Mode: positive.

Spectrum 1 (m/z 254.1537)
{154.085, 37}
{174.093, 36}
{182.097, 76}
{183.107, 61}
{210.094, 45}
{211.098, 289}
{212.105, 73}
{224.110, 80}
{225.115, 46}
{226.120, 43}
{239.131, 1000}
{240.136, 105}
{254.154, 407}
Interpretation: Likely formula C17H19NO ([M+H]+, ion C17H20NO+). Elutes at 267 s.
Peaks: 254.154 C17H20NO+ precursor | 226.120 C15H16NO+ (loss of C2H4) | 212.105 C14H14NO+ (loss of C3H6) | 182.097 C13H12N+ (loss of C4H8O)

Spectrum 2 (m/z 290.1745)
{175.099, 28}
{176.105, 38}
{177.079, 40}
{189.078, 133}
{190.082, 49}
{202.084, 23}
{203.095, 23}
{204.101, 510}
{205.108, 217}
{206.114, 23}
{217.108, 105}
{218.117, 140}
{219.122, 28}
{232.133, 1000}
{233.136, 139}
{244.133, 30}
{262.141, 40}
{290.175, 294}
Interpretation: The ion is C17H24NO3+. Elutes at 271 s.
Peaks: 290.175 C17H24NO3+ precursor | 232.133 C14H18NO2+ (loss of C3H6O) | 218.117 C13H16NO2+ (loss of C4H8O) | 204.101 C12H14NO2+ (loss of C5H10O)

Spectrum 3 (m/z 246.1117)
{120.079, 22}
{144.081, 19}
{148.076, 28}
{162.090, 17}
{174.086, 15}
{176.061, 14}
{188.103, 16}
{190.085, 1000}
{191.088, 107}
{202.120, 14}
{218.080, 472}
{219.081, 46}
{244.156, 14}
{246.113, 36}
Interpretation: The ion is C14H16NO3+. Elutes at 274 s.
Peaks: 246.113 C14H16NO3+ precursor | 218.080 C12H12NO3+ (loss of C2H4) | 190.085 C11H12NO2+ (loss of C3H4O)

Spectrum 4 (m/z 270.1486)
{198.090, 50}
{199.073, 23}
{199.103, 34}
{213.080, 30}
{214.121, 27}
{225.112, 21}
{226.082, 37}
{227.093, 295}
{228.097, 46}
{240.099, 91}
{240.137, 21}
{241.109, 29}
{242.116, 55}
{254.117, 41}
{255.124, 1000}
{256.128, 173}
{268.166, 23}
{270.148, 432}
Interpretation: Likely formula C17H19NO2 ([M+H]+, ion C17H20NO2+). Elutes at 275 s.
Peaks: 270.148 C17H20NO2+ precursor | 254.117 C16H16NO2+ (loss of CH4) | 242.116 C15H16NO2+ (loss of C2H4) | 240.099 C15H14NO2+ (loss of C2H6) | 198.090 C13H12NO+ (loss of C4H8O)

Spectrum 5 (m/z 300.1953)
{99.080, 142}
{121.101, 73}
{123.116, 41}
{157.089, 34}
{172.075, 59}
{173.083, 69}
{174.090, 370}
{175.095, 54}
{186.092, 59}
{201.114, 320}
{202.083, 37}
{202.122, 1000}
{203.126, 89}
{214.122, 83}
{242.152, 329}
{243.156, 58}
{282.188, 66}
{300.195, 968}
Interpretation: Likely formula C19H25NO2 ([M+H]+, ion C19H26NO2+). Elutes at 281 s.
Peaks: 300.195 C19H26NO2+ precursor | 242.152 C16H20NO+ (loss of C3H6O) | 214.122 C14H16NO+ (loss of C5H10O) | 186.092 C12H12NO+ (loss of C7H14O) | 174.090 C11H12NO+ (loss of C8H14O) | 172.075 C11H10NO+ (loss of C8H16O) | 123.116 C9H15+ (loss of C10H11NO2) | 121.101 C9H13+ (loss of C10H13NO2) | 99.080 C6H11O+

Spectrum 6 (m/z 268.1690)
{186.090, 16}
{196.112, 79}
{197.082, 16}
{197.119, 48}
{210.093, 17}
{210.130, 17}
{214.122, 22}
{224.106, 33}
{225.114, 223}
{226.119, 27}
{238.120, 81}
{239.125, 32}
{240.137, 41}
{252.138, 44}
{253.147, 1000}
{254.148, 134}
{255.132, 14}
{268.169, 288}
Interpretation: Likely formula C18H21NO ([M+H]+, ion C18H22NO+). Elutes at 284 s.
Peaks: 268.169 C18H22NO+ precursor | 252.138 C17H18NO+ (loss of CH4) | 240.137 C16H18NO+ (loss of C2H4) | 238.120 C16H16NO+ (loss of C2H6) | 196.112 C14H14N+ (loss of C4H8O)

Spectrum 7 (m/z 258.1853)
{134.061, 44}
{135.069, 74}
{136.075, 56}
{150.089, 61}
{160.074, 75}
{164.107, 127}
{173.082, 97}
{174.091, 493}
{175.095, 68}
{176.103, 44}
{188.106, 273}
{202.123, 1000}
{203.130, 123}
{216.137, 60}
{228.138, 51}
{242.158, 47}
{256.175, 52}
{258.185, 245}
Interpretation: Likely formula C17H23NO ([M+H]+, ion C17H24NO+). Elutes at 284 s.
Peaks: 258.185 C17H24NO+ precursor | 228.138 C15H18NO+ (loss of C2H6) | 216.137 C14H18NO+ (loss of C3H6) | 188.106 C12H14NO+ (loss of C5H10) | 174.091 C11H12NO+ (loss of C6H12) | 164.107 C10H14NO+ (loss of C7H10) | 160.074 C10H10NO+ (loss of C7H14) | 136.075 C8H10NO+ (loss of C9H14) | 134.061 C8H8NO+ (loss of C9H16)

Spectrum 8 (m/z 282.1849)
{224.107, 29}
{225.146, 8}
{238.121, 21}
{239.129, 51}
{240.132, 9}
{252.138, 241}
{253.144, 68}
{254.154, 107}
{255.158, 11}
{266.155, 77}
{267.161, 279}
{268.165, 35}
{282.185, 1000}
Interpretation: The ion is C19H24NO+. Elutes at 287 s.
Peaks: 282.185 C19H24NO+ precursor | 266.155 C18H20NO+ (loss of CH4) | 254.154 C17H20NO+ (loss of C2H4) | 252.138 C17H18NO+ (loss of C2H6) | 238.121 C16H16NO+ (loss of C3H8) | 224.107 C15H14NO+ (loss of C4H10)

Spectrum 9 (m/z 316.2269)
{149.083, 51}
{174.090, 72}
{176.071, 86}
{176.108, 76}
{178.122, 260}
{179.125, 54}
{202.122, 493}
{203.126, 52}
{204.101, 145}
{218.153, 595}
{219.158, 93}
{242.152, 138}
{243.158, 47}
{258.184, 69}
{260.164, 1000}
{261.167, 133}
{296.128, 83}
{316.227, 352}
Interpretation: Likely formula C20H29NO2 ([M+H]+, ion C20H30NO2+). Elutes at 292 s.
Peaks: 316.227 C20H30NO2+ precursor | 260.164 C16H22NO2+ (loss of C4H8) | 258.184 C17H24NO+ (loss of C3H6O) | 242.152 C16H20NO+ (loss of C4H10O) | 218.153 C14H20NO+ (loss of C6H10O) | 204.101 C12H14NO2+ (loss of C8H16) | 178.122 C11H16NO+ (loss of C9H14O) | 176.108 C11H14NO+ (loss of C9H16O) | 176.071 C10H10NO2+ (loss of C10H20) | 174.090 C11H12NO+ (loss of C9H18O)

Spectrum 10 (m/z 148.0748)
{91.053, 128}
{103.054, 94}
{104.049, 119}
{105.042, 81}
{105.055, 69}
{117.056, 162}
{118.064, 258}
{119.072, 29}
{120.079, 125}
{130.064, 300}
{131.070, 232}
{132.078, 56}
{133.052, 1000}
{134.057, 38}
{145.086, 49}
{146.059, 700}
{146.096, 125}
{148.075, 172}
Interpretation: The ion is C9H10NO+. Elutes at 292 s.
Peaks: 148.075 C9H10NO+ precursor | 130.064 C9H8N+ (loss of H2O) | 118.064 C8H8N+ (loss of CH2O) | 104.049 C7H6N+ (loss of C2H4O) | 103.054 C8H7+ (loss of CH3NO) | 91.053 C7H7+ (loss of C2H3NO)

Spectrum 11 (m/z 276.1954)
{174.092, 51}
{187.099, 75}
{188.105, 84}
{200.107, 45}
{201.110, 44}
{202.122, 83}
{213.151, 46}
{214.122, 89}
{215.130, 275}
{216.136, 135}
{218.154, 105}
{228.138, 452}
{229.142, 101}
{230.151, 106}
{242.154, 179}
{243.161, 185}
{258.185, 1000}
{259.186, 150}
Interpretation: Likely formula C17H25NO2 ([M+H]+, ion C17H26NO2+). Elutes at 294 s.
Peaks: 258.185 C17H24NO+ (loss of H2O) | 242.154 C16H20NO+ (loss of CH6O) | 230.151 C15H20NO+ (loss of C2H6O) | 228.138 C15H18NO+ (loss of C2H8O) | 218.154 C14H20NO+ (loss of C3H6O) | 214.122 C14H16NO+ (loss of C3H10O) | 188.105 C12H14NO+ (loss of C5H12O) | 174.092 C11H12NO+ (loss of C6H14O)

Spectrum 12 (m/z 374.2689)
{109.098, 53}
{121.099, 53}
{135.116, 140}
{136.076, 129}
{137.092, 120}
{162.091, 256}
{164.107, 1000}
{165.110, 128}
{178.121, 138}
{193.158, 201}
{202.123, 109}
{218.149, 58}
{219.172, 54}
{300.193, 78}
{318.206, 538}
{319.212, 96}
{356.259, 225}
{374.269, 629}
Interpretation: Tentative composition C23H36NO3+. Elutes at 295 s.
Peaks: 374.269 C23H36NO3+ precursor | 356.259 C23H34NO2+ (loss of H2O) | 318.206 C19H28NO3+ (loss of C4H8) | 300.193 C19H26NO2+ (loss of C4H10O) | 219.172 C15H23O+ (loss of C8H13NO2) | 193.158 C13H21O+ (loss of C10H15NO2) | 178.121 C11H16NO+ (loss of C12H20O2) | 164.107 C10H14NO+ | 162.091 C10H12NO+ | 136.076 C8H10NO+ | 135.116 C10H15+

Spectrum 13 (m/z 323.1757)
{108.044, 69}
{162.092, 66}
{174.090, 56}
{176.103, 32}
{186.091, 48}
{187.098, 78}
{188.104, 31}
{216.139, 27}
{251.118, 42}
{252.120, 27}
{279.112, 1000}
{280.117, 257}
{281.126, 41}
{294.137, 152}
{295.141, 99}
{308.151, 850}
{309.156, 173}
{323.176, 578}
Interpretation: The ion is C20H23N2O2+. Elutes at 297 s.
Structure candidates for C20H22N2O2 [M+H]+, most likely first: 7-(diethylamino)-3-[4-(methylamino)phenyl]chromen-2-one, CCN(CC)c1ccc2cc(-c3ccc(NC)cc3)c(=O)oc2c1, p=0.07 | 3-(4-aminophenyl)-7-(diethylamino)-4-methylchromen-2-one, CCN(CC)c1ccc2c(C)c(-c3ccc(N)cc3)c(=O)oc2c1, p=0.06 | other, p=0.87
Peaks: 323.176 C20H23N2O2+ precursor | 295.141 C18H19N2O2+ (loss of C2H4) | 281.126 C17H17N2O2+ (loss of C3H6) | 279.112 C17H15N2O2+ (loss of C3H8) | 251.118 C16H15N2O+ (loss of C4H8O) | 186.091 C12H12NO+ (loss of C8H11NO) | 174.090 C11H12NO+ (loss of C9H11NO) | 162.092 C10H12NO+ (loss of C10H11NO) | 108.044 C6H6NO+

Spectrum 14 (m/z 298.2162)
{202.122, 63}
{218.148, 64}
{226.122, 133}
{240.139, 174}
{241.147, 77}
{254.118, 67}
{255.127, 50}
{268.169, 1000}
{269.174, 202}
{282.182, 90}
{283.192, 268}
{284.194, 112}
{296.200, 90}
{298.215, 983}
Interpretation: Tentative composition C20H28NO+. Elutes at 317 s.
Structure candidates for C20H27NO [M+H]+, most likely first: 2,6-ditert-butyl-4-(4-methoxyphenyl)pyridine, COc1ccc(-c2cc(C(C)(C)C)nc(C(C)(C)C)c2)cc1, p=0.25 | other, p=0.75
Peaks: 298.215 C20H28NO+ precursor | 282.182 C19H24NO+ (loss of CH4) | 268.169 C18H22NO+ (loss of C2H6) | 240.139 C16H18NO+ (loss of C4H10) | 226.122 C15H16NO+ (loss of C5H12)

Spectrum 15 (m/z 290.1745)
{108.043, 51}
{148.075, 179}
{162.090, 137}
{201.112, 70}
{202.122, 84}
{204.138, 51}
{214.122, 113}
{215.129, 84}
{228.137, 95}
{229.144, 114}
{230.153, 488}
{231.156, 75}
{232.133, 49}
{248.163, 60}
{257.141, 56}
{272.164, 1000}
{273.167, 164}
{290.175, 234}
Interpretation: The ion is C17H24NO3+. Elutes at 318 s.
Peaks: 290.175 C17H24NO3+ precursor | 272.164 C17H22NO2+ (loss of H2O) | 248.163 C15H22NO2+ (loss of C2H2O) | 232.133 C14H18NO2+ (loss of C3H6O) | 230.153 C15H20NO+ (loss of C2H4O2) | 228.137 C15H18NO+ (loss of C2H6O2) | 214.122 C14H16NO+ (loss of C3H8O2) | 204.138 C13H18NO+ (loss of C4H6O2) | 162.090 C10H12NO+ (loss of C7H12O2) | 148.075 C9H10NO+ (loss of C8H14O2) | 108.043 C6H6NO+ (loss of C11H18O2)

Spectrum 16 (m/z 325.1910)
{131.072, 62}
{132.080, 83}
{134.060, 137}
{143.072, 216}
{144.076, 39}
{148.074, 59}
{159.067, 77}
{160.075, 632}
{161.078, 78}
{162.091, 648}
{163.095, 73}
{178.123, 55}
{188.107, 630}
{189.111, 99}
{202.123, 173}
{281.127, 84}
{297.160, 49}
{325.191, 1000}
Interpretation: The ion is C20H25N2O2+. Elutes at 319 s.
Peaks: 325.191 C20H25N2O2+ precursor | 297.160 C18H21N2O2+ (loss of C2H4) | 281.127 C17H17N2O2+ (loss of C3H8) | 188.107 C12H14NO+ (loss of C8H11NO) | 178.123 C11H16NO+ (loss of C9H9NO) | 162.091 C10H12NO+ (loss of C10H13NO) | 160.075 C10H10NO+ (loss of C10H15NO) | 148.074 C9H10NO+ (loss of C11H15NO) | 134.060 C8H8NO+ (loss of C12H17NO) | 132.080 C9H10N+ (loss of C11H15NO2)

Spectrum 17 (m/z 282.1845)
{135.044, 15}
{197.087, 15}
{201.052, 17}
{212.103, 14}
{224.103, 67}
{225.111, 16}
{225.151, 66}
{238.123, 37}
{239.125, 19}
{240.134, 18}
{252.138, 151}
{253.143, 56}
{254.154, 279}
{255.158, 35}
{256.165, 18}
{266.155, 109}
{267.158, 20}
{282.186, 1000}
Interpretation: The ion is C19H24NO+. Elutes at 322 s.
Peaks: 282.186 C19H24NO+ precursor | 266.155 C18H20NO+ (loss of CH4) | 254.154 C17H20NO+ (loss of C2H4) | 252.138 C17H18NO+ (loss of C2H6) | 238.123 C16H16NO+ (loss of C3H8)

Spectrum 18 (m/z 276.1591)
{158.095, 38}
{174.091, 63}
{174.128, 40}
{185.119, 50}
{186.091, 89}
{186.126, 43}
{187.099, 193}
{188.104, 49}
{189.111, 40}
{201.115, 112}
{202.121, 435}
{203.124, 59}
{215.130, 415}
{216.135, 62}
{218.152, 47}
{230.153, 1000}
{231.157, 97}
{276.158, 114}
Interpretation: Likely formula C16H21NO3 ([M+H]+, ion C16H22NO3+). Elutes at 326 s.
Peaks: 276.158 C16H22NO3+ precursor | 230.153 C15H20NO+ (loss of CH2O2) | 218.152 C14H20NO+ (loss of C2H2O2) | 186.126 C13H16N+ (loss of C3H6O3) | 186.091 C12H12NO+ (loss of C4H10O2) | 174.091 C11H12NO+ (loss of C5H10O2)

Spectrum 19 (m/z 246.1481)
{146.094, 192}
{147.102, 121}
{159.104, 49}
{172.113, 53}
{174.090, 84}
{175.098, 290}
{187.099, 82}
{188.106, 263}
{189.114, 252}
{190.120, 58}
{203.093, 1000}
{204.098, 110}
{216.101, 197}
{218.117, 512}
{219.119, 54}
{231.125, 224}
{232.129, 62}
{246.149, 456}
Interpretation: The ion is C15H20NO2+. Elutes at 329 s.
Peaks: 246.149 C15H20NO2+ precursor | 218.117 C13H16NO2+ (loss of C2H4) | 216.101 C13H14NO2+ (loss of C2H6) | 188.106 C12H14NO+ (loss of C3H6O) | 174.090 C11H12NO+ (loss of C4H8O) | 172.113 C12H14N+ (loss of C3H6O2) | 146.094 C10H12N+ (loss of C5H8O2)

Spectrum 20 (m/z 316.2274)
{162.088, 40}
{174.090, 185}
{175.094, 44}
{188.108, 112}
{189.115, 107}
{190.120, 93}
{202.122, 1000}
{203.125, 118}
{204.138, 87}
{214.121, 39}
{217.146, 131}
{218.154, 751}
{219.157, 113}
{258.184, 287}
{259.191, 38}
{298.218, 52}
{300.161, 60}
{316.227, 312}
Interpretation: Likely formula C20H29NO2 ([M+H]+, ion C20H30NO2+). Elutes at 334 s.
Peaks: 316.227 C20H30NO2+ precursor | 258.184 C17H24NO+ (loss of C3H6O) | 218.154 C14H20NO+ (loss of C6H10O) | 204.138 C13H18NO+ (loss of C7H12O) | 190.120 C12H16NO+ (loss of C8H14O) | 188.108 C12H14NO+ (loss of C8H16O) | 174.090 C11H12NO+ (loss of C9H18O)

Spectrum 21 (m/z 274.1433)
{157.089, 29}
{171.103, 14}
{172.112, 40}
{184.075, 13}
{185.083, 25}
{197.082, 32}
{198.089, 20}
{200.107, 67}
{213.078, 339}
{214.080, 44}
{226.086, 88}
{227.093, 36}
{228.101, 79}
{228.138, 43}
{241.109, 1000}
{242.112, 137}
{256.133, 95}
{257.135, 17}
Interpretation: Likely formula C16H19NO3 ([M+H]+, ion C16H20NO3+). Elutes at 339 s.
Peaks: 256.133 C16H18NO2+ (loss of H2O) | 228.138 C15H18NO+ (loss of CH2O2) | 228.101 C14H14NO2+ (loss of C2H6O) | 226.086 C14H12NO2+ (loss of C2H8O) | 200.107 C13H14NO+ (loss of C3H6O2) | 172.112 C12H14N+ (loss of C4H6O3)

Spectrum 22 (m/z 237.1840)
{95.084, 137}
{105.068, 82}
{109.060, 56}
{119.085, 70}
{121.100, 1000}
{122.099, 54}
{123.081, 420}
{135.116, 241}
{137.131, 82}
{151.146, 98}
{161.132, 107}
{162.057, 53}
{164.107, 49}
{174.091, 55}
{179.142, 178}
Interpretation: The ion is C15H25O2+. Elutes at 351 s.
Peaks: 179.142 C12H19O+ (loss of C3H6O) | 161.132 C12H17+ (loss of C3H8O2) | 137.131 C10H17+ (loss of C5H8O2) | 135.116 C10H15+ (loss of C5H10O2) | 123.081 C8H11O+ (loss of C7H14O) | 121.100 C9H13+ (loss of C6H12O2) | 119.085 C9H11+ (loss of C6H14O2) | 105.068 C8H9+ (loss of C7H16O2) | 95.084 C7H11+ (loss of C8H14O2)

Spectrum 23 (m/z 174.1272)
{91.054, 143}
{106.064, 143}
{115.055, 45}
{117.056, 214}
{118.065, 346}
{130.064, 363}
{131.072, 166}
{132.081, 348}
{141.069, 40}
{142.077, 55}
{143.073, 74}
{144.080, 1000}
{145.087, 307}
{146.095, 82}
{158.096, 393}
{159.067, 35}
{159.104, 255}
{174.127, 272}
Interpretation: The ion is C12H16N+. Likely class: Quinolines and derivatives. Elutes at 352 s.
Structure candidates for C12H15N [M+H]+, most likely first: 2,2,4-Trimethyl-1,2-dihydroquinoline, CC1=CC(C)(C)Nc2ccccc21, p=0.19 | 2-ethyl-3-methyl-3,4-dihydroquinoline, CCC1=Nc2ccccc2CC1C, p=0.04 | 4-ethyl-2-methyl-1,2-dihydroquinoline, CCC1=CC(C)Nc2ccccc21, p=0.03 | other, p=0.74
Peaks: 174.127 C12H16N+ precursor | 158.096 C11H12N+ (loss of CH4) | 146.095 C10H12N+ (loss of C2H4) | 144.080 C10H10N+ (loss of C2H6) | 132.081 C9H10N+ (loss of C3H6) | 130.064 C9H8N+ (loss of C3H8) | 118.065 C8H8N+ (loss of C4H8) | 115.055 C9H7+ (loss of C3H9N) | 106.064 C7H8N+ (loss of C5H8) | 91.054 C7H7+ (loss of C5H9N)

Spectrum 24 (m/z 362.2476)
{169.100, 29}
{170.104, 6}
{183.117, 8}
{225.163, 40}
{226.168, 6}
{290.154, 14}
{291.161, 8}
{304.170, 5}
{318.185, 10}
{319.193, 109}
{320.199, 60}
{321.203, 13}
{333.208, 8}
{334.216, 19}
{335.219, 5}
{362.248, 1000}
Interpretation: Tentative composition C25H32NO+. Elutes at 360 s.
Peaks: 362.248 C25H32NO+ precursor | 334.216 C23H28NO+ (loss of C2H4) | 320.199 C22H26NO+ (loss of C3H6) | 318.185 C22H24NO+ (loss of C3H8) | 304.170 C21H22NO+ (loss of C4H10) | 290.154 C20H20NO+ (loss of C5H12) | 225.163 C17H21+ (loss of C8H11NO) | 183.117 C14H15+ (loss of C11H17NO) | 169.100 C13H13+ (loss of C12H19NO)

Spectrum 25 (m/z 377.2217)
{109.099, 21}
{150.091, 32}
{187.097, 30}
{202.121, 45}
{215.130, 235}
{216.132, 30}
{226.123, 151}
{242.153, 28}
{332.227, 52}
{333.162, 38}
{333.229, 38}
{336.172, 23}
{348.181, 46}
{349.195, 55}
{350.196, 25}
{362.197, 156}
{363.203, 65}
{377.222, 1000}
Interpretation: The ion is C24H29N2O2+. Elutes at 361 s.
Peaks: 377.222 C24H29N2O2+ precursor | 363.203 C23H27N2O2+ (loss of CH2) | 333.229 C23H29N2+ (loss of CO2) | 242.153 C16H20NO+ (loss of C8H9NO) | 226.123 C15H16NO+ (loss of C9H13NO) | 150.091 C9H12NO+

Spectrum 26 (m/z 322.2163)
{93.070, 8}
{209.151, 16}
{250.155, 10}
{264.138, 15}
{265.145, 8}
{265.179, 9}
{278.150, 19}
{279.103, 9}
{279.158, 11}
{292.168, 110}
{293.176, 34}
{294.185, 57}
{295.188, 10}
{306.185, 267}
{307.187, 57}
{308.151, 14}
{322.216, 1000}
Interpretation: The ion is C22H28NO+. Elutes at 362 s.
Peaks: 322.216 C22H28NO+ precursor | 306.185 C21H24NO+ (loss of CH4) | 294.185 C20H24NO+ (loss of C2H4) | 292.168 C20H22NO+ (loss of C2H6) | 278.150 C19H20NO+ (loss of C3H8) | 264.138 C18H18NO+ (loss of C4H10)

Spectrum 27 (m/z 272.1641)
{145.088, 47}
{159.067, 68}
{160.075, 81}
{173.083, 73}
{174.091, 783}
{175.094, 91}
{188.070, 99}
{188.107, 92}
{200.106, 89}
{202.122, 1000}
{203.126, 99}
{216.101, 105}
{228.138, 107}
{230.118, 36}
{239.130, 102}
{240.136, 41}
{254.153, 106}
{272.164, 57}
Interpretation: Likely formula C17H21NO2 ([M+H]+, ion C17H22NO2+). Elutes at 363 s.
Peaks: 272.164 C17H22NO2+ precursor | 254.153 C17H20NO+ (loss of H2O) | 240.136 C16H18NO+ (loss of CH4O) | 228.138 C15H18NO+ (loss of C2H4O) | 216.101 C13H14NO2+ (loss of C4H8) | 200.106 C13H14NO+ (loss of C4H8O) | 188.107 C12H14NO+ (loss of C5H8O) | 188.070 C11H10NO2+ (loss of C6H12) | 174.091 C11H12NO+ (loss of C6H10O) | 160.075 C10H10NO+ (loss of C7H12O)

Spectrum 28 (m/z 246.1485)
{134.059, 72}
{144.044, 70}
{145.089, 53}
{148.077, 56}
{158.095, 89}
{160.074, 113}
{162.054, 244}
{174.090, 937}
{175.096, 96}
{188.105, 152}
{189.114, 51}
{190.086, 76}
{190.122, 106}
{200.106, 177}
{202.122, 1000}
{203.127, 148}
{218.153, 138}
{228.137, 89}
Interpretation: The ion is C15H20NO2+. Elutes at 365 s.
Peaks: 228.137 C15H18NO+ (loss of H2O) | 218.153 C14H20NO+ (loss of CO) | 200.106 C13H14NO+ (loss of C2H6O) | 190.122 C12H16NO+ (loss of C3H4O) | 190.086 C11H12NO2+ (loss of C4H8) | 188.105 C12H14NO+ (loss of C3H6O) | 174.090 C11H12NO+ (loss of C4H8O) | 162.054 C9H8NO2+ (loss of C6H12) | 160.074 C10H10NO+ (loss of C5H10O) | 158.095 C11H12N+ (loss of C4H8O2) | 144.044 C9H6NO+ (loss of C6H14O) | 134.059 C8H8NO+ (loss of C7H12O)

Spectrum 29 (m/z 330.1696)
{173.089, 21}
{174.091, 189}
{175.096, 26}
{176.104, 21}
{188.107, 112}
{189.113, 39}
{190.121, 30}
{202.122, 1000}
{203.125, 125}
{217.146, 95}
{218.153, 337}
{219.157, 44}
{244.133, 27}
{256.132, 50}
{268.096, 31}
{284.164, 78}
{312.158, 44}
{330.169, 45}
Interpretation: Likely formula C19H23NO4 ([M+H]+, ion C19H24NO4+). Elutes at 373 s.
Peaks: 330.169 C19H24NO4+ precursor | 312.158 C19H22NO3+ (loss of H2O) | 284.164 C18H22NO2+ (loss of CH2O2) | 256.132 C16H18NO2+ (loss of C3H6O2) | 218.153 C14H20NO+ (loss of C5H4O3) | 188.107 C12H14NO+ (loss of C7H10O3) | 174.091 C11H12NO+ (loss of C8H12O3)

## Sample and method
Source given for the study: food metagenome
MS platform: maXis
Preparation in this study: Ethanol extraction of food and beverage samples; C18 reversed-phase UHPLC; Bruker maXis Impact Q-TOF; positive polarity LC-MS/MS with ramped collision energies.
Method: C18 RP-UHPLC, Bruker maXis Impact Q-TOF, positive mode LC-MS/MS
Material: food and beverage
Extract: ethanol
Title: Global Foodomics dataset 3500
Repository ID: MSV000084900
